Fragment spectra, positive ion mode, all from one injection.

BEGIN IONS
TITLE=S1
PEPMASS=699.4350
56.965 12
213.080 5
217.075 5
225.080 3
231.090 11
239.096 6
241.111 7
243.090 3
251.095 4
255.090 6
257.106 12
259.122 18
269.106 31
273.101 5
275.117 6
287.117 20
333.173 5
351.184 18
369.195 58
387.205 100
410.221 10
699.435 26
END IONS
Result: Not annotated. Collision energy 27.5.

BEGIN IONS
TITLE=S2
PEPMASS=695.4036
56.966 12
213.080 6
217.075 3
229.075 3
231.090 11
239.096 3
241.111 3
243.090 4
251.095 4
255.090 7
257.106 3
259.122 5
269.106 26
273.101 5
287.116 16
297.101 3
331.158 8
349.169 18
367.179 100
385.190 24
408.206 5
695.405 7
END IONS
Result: Unknown. Collision energy 27.5.

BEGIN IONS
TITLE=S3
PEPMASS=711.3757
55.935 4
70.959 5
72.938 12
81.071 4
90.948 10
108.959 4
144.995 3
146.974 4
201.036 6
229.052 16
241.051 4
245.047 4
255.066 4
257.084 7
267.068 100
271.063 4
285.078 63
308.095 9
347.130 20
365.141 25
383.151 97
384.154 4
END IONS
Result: Unknown. Collision energy 27.5.

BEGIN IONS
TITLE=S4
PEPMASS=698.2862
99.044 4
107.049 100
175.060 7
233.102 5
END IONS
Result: Unknown. Collision energy 27.5.

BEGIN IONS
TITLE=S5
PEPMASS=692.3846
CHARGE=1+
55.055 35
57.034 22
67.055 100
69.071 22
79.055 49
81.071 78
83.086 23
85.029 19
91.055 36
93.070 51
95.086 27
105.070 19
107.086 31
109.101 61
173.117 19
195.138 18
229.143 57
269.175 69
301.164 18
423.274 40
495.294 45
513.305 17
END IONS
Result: C33H58NO14+; most likely C33H54O14 as [M+NH4]+. No structure assigned. Collision energy 27.5.
Peaks: 55.055 C4H7+ | 57.034 C3H5O+ | 67.055 C5H7+ | 69.071 C5H9+ | 79.055 C6H7+ | 81.071 C6H9+ | 83.086 C6H11+ | 85.029 C4H5O2+ | 91.055 C7H7+ | 93.070 C7H9+ | 95.086 C7H11+ | 105.070 C8H9+ | 107.086 C8H11+ | 109.101 C8H13+ | 173.117 C9H17O3+ | 195.138 C12H19O2+ | 229.143 C12H21O4+ | 269.175 C15H25O4+ | 423.274 C24H39O6+

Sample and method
Organism listed for the study: Cucurbita moschata
Mass spectrometer: Q Exactive
Title: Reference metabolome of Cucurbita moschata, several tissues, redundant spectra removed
